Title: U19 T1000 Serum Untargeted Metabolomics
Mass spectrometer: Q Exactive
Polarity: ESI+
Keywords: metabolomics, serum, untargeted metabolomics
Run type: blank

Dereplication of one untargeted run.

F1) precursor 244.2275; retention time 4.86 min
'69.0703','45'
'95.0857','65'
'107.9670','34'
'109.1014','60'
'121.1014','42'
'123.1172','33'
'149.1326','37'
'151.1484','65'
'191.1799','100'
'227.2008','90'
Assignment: Composition C14H30NO2+; not identified further.
Peak assignments: 69.0703: C5H9+ | 95.0857: C7H11+ | 109.1014: C8H13+ | 121.1014: C9H13+ | 123.1172: C9H15+ | 149.1326: C11H17+ (loss of C3H13NO2) | 151.1484: C11H19+ (loss of C3H11NO2) | 191.1799: C14H23+ (loss of 2 H2O + NH3) | 227.2008: C14H27O2+ (loss of NH3)

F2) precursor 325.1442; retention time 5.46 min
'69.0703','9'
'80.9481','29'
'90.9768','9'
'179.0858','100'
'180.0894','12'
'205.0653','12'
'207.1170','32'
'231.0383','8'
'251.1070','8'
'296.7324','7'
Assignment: C20H21O4+; most likely C20H20O4 as [M+H]+. No structure assigned.
Peak assignments: 69.0703: C5H9+ | 179.0858: C14H11+ | 205.0653: C15H9O+ | 207.1170: C16H15+ | 251.1070: C17H15O2+ (loss of C3H6O2)
Structure candidates for C20H20O4 [M+H]+, most likely first: 13% CCOC(=O)C1(C(=O)OCC)Cc2ccccc2-c2ccccc21 (in silico) | 4% ethyl 9-(2-ethoxy-2-oxoethyl)fluorene-9-carboxylate, CCOC(=O)CC1(C(=O)OCC)c2ccccc2-c2ccccc21 | 83% not listed

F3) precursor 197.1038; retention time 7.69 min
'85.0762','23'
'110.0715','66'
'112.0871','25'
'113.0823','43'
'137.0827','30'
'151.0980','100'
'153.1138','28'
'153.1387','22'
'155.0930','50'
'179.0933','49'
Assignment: C8H13N4O2+; most likely C8H12N4O2 as [M+H]+. No structure assigned.
Peak assignments: 85.0762: C4H9N2+ | 110.0715: C5H8N3+ (loss of C3H5NO2) | 112.0871: C5H10N3+ (loss of C3H3NO2) | 113.0823: C4H9N4+ (loss of C4H4O2) | 137.0827: C6H9N4+ (loss of C2H4O2) | 151.0980: C7H11N4+ (loss of CH2O2) | 153.1138: C7H13N4+ (loss of CO2) | 155.0930: C6H11N4O+ (loss of C2H2O) | 179.0933: C8H11N4O+ (loss of H2O)
Structure candidates for C8H12N4O2 [M+H]+, most likely first: 9% 2-acetamido-3-(1H-imidazol-5-yl)propanamide, CC(=O)NC(Cc1cnc[nH]1)C(N)=O | 6% N-acetyl-2-amino-3-(1H-imidazol-5-yl)propanamide, CC(=O)NC(=O)C(N)Cc1cnc[nH]1 | 3% CC(=N)NC(Cc1cnc[nH]1)C(=O)O (in silico) | 82% not listed

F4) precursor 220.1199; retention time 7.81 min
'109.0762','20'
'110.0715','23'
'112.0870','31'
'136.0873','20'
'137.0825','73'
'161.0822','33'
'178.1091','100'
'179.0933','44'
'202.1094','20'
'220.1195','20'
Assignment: Tentative composition C10H14N5O+.
Peak assignments: 109.0762: C6H9N2+ | 110.0715: C5H8N3+ | 112.0870: C5H10N3+ | 136.0873: C7H10N3+ (loss of C3H4N2O) | 137.0825: C6H9N4+ (loss of C4H5NO) | 161.0822: C8H9N4+ (loss of C2H5NO) | 178.1091: C8H12N5+ (loss of C2H2O) | 179.0933: C8H11N4O+ (loss of C2H3N) | 202.1094: C10H12N5+ (loss of H2O) | 220.1195: C10H14N5O+ (precursor)

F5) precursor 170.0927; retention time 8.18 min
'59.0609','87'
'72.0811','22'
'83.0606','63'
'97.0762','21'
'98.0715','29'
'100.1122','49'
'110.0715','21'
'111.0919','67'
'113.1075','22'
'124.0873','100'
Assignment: C7H12N3O2+; most likely C7H11N3O2 as [M+H]+. No structure assigned.
Peak assignments: 59.0609: C2H7N2+ | 72.0811: C4H10N+ (loss of C3H2N2O2) | 83.0606: C4H7N2+ (loss of C3H5NO2) | 97.0762: C5H9N2+ (loss of C2H3NO2) | 98.0715: C4H8N3+ (loss of C3H4O2) | 110.0715: C5H8N3+ (loss of C2H4O2) | 111.0919: C6H11N2+ (loss of CHNO2) | 124.0873: C6H10N3+ (loss of CH2O2)
Structure candidates, most likely first: 6% 1-Methyl-L-histidine, Cn1cnc(CC(N)C(=O)O)c1 as [M+H]+ | 6% 3-methylhistidine, C[n+]1c[nH]cc1CC(N)C(=O)O as [M+H]+ | 4% 2-(1H-imidazol-5-ylmethylamino)propanoic acid, CC(NCc1cnc[nH]1)C(=O)O as [M+H]+ | 84% not listed
